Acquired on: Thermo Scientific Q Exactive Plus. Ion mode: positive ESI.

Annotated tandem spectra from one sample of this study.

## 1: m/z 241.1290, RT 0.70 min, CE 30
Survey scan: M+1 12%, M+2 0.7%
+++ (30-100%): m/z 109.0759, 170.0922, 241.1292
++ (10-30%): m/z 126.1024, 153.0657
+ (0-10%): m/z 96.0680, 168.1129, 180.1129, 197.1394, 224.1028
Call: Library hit: Anserine; C10H16N4O3; [M+H]+; Cn1cncc1CC(NC(=O)CCN)C(=O)O. Compound class: Peptidomimetics.
Peaks: 109.0759 C6H9N2+; 126.1024 C6H12N3+; 153.0657 C7H9N2O2+; 168.1129 C8H14N3O+; 170.0922 C7H12N3O2+; 180.1129 C9H14N3O+; 197.1394 C9H17N4O+; 224.1028 C10H14N3O3+; 241.1292 C10H17N4O3+ (precursor)

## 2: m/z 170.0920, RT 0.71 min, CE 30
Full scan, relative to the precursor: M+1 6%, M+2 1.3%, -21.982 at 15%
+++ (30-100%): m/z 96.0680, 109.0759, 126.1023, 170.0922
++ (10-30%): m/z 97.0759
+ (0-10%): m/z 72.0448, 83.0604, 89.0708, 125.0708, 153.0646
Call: The ion is C7H12N3O2+. Class: Carboxylic acids and derivatives. Possibly formed in the source. May be an in-source fragment of 1.
Peaks: 72.0448 C3H6NO+; 83.0604 C4H7N2+; 89.0708 C3H9N2O+; 97.0759 C5H9N2+; 109.0759 C6H9N2+; 125.0708 C6H9N2O+; 126.1023 C6H12N3+; 170.0922 C7H12N3O2+ (precursor)

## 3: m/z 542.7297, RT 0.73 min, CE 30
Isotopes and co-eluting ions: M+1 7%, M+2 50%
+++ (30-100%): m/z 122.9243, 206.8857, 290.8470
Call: No confident match or formula.

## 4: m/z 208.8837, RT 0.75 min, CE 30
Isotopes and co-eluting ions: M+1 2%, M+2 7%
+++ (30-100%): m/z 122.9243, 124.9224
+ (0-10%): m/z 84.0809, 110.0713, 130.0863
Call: No annotation.

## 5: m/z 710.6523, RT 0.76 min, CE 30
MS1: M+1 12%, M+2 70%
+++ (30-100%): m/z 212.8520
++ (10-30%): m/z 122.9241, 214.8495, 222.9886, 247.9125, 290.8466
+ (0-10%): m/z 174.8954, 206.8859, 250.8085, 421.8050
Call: Unassigned.

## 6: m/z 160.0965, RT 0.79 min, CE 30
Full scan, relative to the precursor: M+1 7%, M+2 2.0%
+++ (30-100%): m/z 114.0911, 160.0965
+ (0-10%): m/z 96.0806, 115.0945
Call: The ion is C7H14NO3+.
Peaks: 114.0911 C6H12NO+; 160.0965 C7H14NO3+ (precursor)

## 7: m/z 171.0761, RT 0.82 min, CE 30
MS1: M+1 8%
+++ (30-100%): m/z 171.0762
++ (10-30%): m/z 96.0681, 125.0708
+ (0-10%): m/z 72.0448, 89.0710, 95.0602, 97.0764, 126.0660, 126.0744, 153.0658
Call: The ion is C7H11N2O3+.
Peaks: 72.0448 C3H6NO+; 89.0710 C3H9N2O+; 97.0764 C5H9N2+; 125.0708 C6H9N2O+; 171.0762 C7H11N2O3+ (precursor)

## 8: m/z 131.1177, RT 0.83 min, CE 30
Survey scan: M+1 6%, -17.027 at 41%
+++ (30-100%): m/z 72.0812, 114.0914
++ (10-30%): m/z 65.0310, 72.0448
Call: C6H14N2O, seen as [M+H]+; assigned to N-acetylputrescine, CC(=O)NCCCCN. Class: Carboximidic acids and derivatives.
Peaks: 72.0448 C3H6NO+; 72.0812 C4H10N+; 114.0914 C6H12NO+
Possible structures for C6H14N2O [M+H]+ (probability): N-acetylputrescine, CC(=O)NCCCCN 0.99; none of these 0.01

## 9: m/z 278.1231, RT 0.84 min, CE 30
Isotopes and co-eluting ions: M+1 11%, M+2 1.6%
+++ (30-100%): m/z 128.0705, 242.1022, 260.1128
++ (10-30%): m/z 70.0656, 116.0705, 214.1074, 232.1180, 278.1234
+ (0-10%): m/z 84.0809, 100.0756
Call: Likely formula C11H19NO7 ([M+H]+, ion C11H20NO7+).
Peaks: 70.0656 C4H8N+; 84.0809 C5H10N+; 100.0756 C5H10NO+; 116.0705 C5H10NO2+; 128.0705 C6H10NO2+; 214.1074 C10H16NO4+; 232.1180 C10H18NO5+; 242.1022 C11H16NO5+; 260.1128 C11H18NO6+; 278.1234 C11H20NO7+ (precursor)
Possible structures for C11H19NO7 [M+H]+ (probability): N-(1-Deoxy-1-fructosyl)proline, O=C(O)C1CCCN1CC1(O)OC(CO)C(O)C1O 0.13; O=C(O)C1CCCN1CC1(O)OCC(O)C(O)C1O 0.13; O=C(OCC1OC(O)C(O)C(O)C1O)C1CCCN1 0.04; O=CC(O)C(O)C(O)C(O)CN1CCCC1C(=O)O (in silico) 0.04; none of these 0.66

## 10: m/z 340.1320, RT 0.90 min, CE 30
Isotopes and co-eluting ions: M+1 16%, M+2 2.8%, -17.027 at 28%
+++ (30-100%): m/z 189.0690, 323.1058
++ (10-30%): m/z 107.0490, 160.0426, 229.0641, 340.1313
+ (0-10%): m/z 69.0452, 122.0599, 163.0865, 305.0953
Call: The ion is C15H22N3O4S+. Class: Carboxylic acids and derivatives.
Peaks: 69.0452 C3H5N2+; 107.0490 C7H7O+; 122.0599 C7H8NO+; 160.0426 C6H10NO2S+; 163.0865 C9H11N2O+; 189.0690 C7H13N2O2S+; 229.0641 C9H13N2O3S+; 305.0953 C15H17N2O3S+; 323.1058 C15H19N2O4S+; 340.1313 C15H22N3O4S+ (precursor)

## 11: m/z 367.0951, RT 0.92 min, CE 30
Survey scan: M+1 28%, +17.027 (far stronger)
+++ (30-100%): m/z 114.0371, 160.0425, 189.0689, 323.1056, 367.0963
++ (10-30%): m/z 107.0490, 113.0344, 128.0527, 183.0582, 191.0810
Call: Likely formula C16H18N2O6S ([M+H]+, ion C16H19N2O6S+).
Peaks: 107.0490 C7H7O+; 113.0344 C4H5N2O2+; 114.0371 C5H8NS+; 128.0527 C6H10NS+; 160.0425 C6H10NO2S+; 183.0582 C8H11N2OS+; 191.0810 C10H11N2O2+; 323.1056 C15H19N2O4S+; 367.0963 C16H19N2O6S+ (precursor)

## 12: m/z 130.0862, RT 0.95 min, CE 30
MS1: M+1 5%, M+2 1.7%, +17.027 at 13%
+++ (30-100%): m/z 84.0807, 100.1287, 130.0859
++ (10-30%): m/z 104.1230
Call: The ion is C6H12NO2+. Possibly formed in the source.
Peaks: 84.0807 C5H10N+; 130.0859 C6H12NO2+ (precursor)
